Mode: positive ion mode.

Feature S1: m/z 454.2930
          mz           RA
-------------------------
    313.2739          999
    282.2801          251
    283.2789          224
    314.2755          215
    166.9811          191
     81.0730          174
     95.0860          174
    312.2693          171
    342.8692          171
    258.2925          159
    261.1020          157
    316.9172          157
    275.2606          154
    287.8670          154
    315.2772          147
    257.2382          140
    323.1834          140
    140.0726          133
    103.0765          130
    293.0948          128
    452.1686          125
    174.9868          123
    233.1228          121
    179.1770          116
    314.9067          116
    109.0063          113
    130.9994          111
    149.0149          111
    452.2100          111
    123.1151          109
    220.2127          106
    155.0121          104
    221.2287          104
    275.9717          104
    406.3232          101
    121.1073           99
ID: Level 3: LPE 16:0 | C21H44NO7P | [M+H]+. Branching and the place of the chain on the backbone are not determined. tR 395 s.
Peak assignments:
- m/z 95.0860 C7H11+
- m/z 123.1151 C9H15+
- m/z 282.2801 C18H36NO+
- m/z 313.2739 C19H37O3+

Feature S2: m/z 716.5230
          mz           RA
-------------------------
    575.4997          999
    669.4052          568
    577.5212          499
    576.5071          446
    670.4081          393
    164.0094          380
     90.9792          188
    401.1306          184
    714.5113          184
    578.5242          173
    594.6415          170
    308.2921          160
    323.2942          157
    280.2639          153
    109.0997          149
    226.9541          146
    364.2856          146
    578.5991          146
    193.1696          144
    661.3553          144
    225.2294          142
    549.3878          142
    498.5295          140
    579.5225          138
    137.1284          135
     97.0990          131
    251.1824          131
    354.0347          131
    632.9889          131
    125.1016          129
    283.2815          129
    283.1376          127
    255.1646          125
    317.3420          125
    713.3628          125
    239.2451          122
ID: phosphatidylethanolamine; PE 34:2; C39H74NO8P; [M+H]+. tR 663 s.
Peak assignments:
- m/z 109.0997 C8H13+
- m/z 164.0094 C4H7NO4P+
- m/z 251.1824 C12H27O5+
- m/z 280.2639 C18H34NO+
- m/z 308.2921 C20H38NO+
- m/z 323.2942 C21H39O2+
- m/z 364.2856 C22H38NO3+
- m/z 549.3878 C29H58O7P+
- m/z 575.4997 C37H67O4+
- m/z 576.5071 C33H71NO4P+
- m/z 577.5212 C37H69O4+

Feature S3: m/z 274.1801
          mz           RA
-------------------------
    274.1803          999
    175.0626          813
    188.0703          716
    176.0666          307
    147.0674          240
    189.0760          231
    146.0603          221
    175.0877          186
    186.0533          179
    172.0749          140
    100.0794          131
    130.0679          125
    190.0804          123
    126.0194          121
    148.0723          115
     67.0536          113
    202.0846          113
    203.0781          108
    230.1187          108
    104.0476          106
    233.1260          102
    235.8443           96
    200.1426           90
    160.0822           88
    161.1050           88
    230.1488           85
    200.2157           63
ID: Ion C17H24NO2+, likely [M+H]+ of C17H23NO2; structure open. tR 685 s.
Peak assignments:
- m/z 67.0536 C5H7+
- m/z 146.0603 C9H8NO+
- m/z 172.0749 C11H10NO+
- m/z 188.0703 C11H10NO2+
- m/z 200.1426 C14H18N+
- m/z 202.0846 C12H12NO2+
- m/z 230.1187 C14H16NO2+
- m/z 274.1803 C17H24NO2+ (precursor)

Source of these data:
Study organism: Homo sapiens
MS platform: maXis
Preparation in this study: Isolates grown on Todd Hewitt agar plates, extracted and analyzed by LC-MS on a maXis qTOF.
Medium: Todd Hewitt agar
Material: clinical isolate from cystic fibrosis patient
Project: CF Strains Todd Hewitt Agar
MassIVE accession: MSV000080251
